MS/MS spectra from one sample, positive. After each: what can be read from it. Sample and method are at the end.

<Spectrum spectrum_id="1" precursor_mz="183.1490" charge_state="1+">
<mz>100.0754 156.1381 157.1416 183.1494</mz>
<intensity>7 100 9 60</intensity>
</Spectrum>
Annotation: Likely formula C10H18N2O ([M+H]+, ion C10H19N2O+). tR 203 s.
Assigned peaks: 100.0754 C5H10NO+; 156.1381 C9H18NO+; 183.1494 precursor

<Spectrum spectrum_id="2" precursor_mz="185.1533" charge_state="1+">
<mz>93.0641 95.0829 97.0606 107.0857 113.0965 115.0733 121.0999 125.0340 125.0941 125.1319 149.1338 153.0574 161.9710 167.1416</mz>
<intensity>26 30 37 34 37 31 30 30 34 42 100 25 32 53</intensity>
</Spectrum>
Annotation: Likely formula C11H20O2 ([M+H]+, ion C11H21O2+). tR 343 s.
Chance of each structure for C11H20O2 [M+H]+: CCCCCCC1(C)CCC(=O)O1 (0.16); 9-Methyldecano-4-lactone, CC(C)CCCCC1CCC(=O)O1 (0.08); delta-Undecalactone, CCCCCCC1CCCC(=O)O1 (0.08); 5-methyl-6-pentyloxan-2-one, CCCCCC1OC(=O)CCC1C (0.05); gamma-Undecalactone, CCCCCCCC1CCC(=O)O1 (0.05); none of these (0.58)
Assigned peaks: 107.0857 C8H11+; 113.0965 C7H13O+; 121.0999 C9H13+; 125.1319 C9H17+; 149.1338 C11H17+; 167.1416 C11H19O+

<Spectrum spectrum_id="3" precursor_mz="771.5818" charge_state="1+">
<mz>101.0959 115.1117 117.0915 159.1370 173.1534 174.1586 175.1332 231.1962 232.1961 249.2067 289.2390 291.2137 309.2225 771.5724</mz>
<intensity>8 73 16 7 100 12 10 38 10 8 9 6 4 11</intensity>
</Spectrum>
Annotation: Likely formula C40H82O13 ([M+H]+, ion C40H83O13+). tR 456 s.
Chance of each structure for C40H82O13 [M+H]+: CCCCOC(C)COC(C)COC(C)COC(C)COC(C)COC(C)COC(C)COC(C)COC(C)COC(C)COC(C)COC(C)CO (0.14); CCCCOCC(C)OCC(C)OCC(C)OCC(C)OCC(C)OCC(C)OCC(C)OCC(C)OCC(C)OCC(C)OCC(C)OCC(C)O (0.13); none of these (0.73)
Assigned peaks: 101.0959 C6H13O+; 115.1117 C7H15O+; 117.0915 C6H13O2+; 159.1370 C9H19O2+; 173.1534 C10H21O2+; 175.1332 C9H19O3+; 231.1962 C13H27O3+; 249.2067 C13H29O4+; 289.2390 C16H33O4+; 291.2137 C15H31O5+; 309.2225 C22H29O+

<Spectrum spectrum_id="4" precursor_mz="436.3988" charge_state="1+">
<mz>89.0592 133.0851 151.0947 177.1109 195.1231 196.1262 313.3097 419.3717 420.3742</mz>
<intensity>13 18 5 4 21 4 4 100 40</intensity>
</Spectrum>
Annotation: Likely formula C24H50O5 ([M+NH4]+, ion C24H54NO5+). tR 496 s.
Chance of each structure for C24H50O5 [M+NH4]+: 2-[2-[2-(2-hexadecoxyethoxy)ethoxy]ethoxy]ethanol, CCCCCCCCCCCCCCCCOCCOCCOCCOCCO (0.50); none of these (0.50)
Assigned peaks: 195.1231 C8H19O5+; 419.3717 C24H51O5+

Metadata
Organism or sample type: Homo sapiens
Instrument: maXis
Clinical group: healthy
Time: week 9
Treatment: personal products resumed
Method: C18 positive ESI, maXis Q-TOF
Material: skin swab, Armpit
Dataset: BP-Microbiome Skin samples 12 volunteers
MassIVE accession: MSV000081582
